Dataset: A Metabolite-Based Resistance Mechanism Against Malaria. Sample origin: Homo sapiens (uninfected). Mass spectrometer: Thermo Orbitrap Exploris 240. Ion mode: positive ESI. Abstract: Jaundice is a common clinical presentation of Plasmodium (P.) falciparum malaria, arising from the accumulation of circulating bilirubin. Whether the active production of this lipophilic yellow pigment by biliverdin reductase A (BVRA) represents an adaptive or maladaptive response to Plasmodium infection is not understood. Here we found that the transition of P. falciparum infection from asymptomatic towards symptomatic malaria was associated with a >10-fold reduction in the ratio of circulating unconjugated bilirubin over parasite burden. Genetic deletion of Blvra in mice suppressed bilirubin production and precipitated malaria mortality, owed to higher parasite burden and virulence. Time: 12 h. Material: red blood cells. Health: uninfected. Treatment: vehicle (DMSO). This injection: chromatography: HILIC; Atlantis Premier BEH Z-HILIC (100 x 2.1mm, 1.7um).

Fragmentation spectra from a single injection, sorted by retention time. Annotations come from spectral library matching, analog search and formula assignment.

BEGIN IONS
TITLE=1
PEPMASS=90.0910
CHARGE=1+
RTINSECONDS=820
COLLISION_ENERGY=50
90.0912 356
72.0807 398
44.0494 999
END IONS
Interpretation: C4H12NO+; most likely C4H11NO as [M+H]+. No structure assigned.
Peak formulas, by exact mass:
  44.0494 C2H6N+
  72.0807 C4H10N+
  90.0912 C4H12NO+ (precursor)
Ranked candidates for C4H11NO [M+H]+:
  0.40 Dimethylethanolamine, CN(C)CCO
  0.12 2-(ethylamino)ethanol, CCNCCO
  0.04 3-(methylamino)propan-1-ol, CNCCCO
  0.44 not listed

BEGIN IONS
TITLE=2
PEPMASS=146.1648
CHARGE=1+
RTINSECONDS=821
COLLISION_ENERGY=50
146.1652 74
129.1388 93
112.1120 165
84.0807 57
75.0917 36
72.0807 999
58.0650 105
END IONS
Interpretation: Neutral formula C7H19N3 ([M+H]+); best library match spermidine, SMILES C(CCN)NCCCCN.
Peak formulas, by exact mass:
  58.0650 C3H8N+
  72.0807 C4H10N+
  75.0917 C3H11N2+
  129.1388 C7H17N2+
  146.1652 C7H20N3+ (precursor)

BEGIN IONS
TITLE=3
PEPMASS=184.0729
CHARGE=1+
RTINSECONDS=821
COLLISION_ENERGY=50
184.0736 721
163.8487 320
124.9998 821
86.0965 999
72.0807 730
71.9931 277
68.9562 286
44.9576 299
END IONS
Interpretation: Composition C5H15NO4P+; not identified further. Class: Organic phosphoric acids and derivatives.
Peak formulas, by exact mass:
  72.0807 C4H10N+
  86.0965 C5H12N+
  124.9998 C2H6O4P+
  184.0736 C5H15NO4P+ (precursor)

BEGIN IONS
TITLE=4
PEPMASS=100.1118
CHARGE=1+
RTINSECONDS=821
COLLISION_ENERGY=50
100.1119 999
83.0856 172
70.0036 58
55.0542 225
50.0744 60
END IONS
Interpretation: Composition C6H14N+; not identified further. Class: Organonitrogen compounds.
Peak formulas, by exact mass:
  55.0542 C4H7+
  83.0856 C6H11+
  100.1119 C6H14N+ (precursor)

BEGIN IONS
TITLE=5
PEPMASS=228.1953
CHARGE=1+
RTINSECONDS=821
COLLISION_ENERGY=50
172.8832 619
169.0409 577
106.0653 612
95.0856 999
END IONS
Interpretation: Composition C13H26NO2+; not identified further.
Peak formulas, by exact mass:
  95.0856 C7H11+

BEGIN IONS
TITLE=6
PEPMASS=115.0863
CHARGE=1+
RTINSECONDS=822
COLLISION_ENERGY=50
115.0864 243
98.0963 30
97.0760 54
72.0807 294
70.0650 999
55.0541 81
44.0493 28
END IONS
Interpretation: C5H11N2O+; most likely C5H10N2O as [M+H]+. No structure assigned.
Peak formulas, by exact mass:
  55.0541 C4H7+
  70.0650 C4H8N+
  72.0807 C4H10N+
  97.0760 C5H9N2+
  115.0864 C5H11N2O+ (precursor)
Ranked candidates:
  0.46 3-aminopiperidin-2-one, NC1CCCNC1=O as [M+H]+
  0.18 Ornithine, NCCCC(N)C(=O)O as [M+H-H2O]+
  0.36 not listed

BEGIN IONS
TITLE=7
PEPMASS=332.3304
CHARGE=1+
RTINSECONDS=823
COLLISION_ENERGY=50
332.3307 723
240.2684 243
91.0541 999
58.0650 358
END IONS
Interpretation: [M]+ of C23H42N: Benzyl-dimethyl-tetradecylammonium, CCCCCCCCCCCCCC[N+](C)(C)Cc1ccccc1, or an isomer much like it. Class: Benzene and substituted derivatives.
Peak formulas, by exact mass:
  58.0650 C3H8N+
  91.0541 C7H7+
  240.2684 C16H34N+
  332.3307 C23H42N+ (precursor)
Ranked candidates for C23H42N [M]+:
  0.96 Benzyl-dimethyl-tetradecylammonium, CCCCCCCCCCCCCC[N+](C)(C)Cc1ccccc1
  0.04 not listed

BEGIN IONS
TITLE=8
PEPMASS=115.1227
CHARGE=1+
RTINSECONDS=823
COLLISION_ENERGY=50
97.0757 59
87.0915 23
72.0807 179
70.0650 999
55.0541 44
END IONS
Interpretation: C6H15N2+; most likely C6H14N2 as [M+H]+. No structure assigned.
Peak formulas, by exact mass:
  55.0541 C4H7+
  70.0650 C4H8N+
  72.0807 C4H10N+

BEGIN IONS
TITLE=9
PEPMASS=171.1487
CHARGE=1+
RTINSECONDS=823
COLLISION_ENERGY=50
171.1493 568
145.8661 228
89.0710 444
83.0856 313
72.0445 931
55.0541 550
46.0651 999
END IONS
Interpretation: [M+H]+ of C9H18N2O: 3-Cyclohexyl-1,1-dimethylurea, CN(C)C(=O)NC1CCCCC1.
Peak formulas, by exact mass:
  46.0651 C2H8N+
  55.0541 C4H7+
  72.0445 C3H6NO+
  83.0856 C6H11+
  89.0710 C3H9N2O+
  171.1493 C9H19N2O+ (precursor)
Ranked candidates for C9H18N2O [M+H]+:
  0.92 3-Cyclohexyl-1,1-dimethylurea, CN(C)C(=O)NC1CCCCC1
  0.08 not listed

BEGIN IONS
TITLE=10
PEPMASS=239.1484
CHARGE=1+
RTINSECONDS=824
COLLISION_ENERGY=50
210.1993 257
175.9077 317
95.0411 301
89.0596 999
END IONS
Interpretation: Composition C10H23O6+; not identified further.
Peak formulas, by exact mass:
  89.0596 C4H9O2+
Ranked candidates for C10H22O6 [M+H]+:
  0.42 pentaethylene glycol, OCCOCCOCCOCCOCCO
  0.58 not listed

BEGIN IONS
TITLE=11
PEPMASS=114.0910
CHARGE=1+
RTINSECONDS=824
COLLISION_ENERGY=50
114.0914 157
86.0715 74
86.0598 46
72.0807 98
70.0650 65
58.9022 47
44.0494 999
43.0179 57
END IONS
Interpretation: Composition C6H12NO+; not identified further.
Peak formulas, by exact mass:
  43.0179 C2H3O+
  44.0494 C2H6N+
  70.0650 C4H8N+
  72.0807 C4H10N+
  86.0598 C4H8NO+
  114.0914 C6H12NO+ (precursor)

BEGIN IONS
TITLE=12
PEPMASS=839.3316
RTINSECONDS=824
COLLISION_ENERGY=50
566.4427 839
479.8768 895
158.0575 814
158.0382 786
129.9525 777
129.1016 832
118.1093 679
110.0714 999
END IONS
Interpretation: Not annotated.
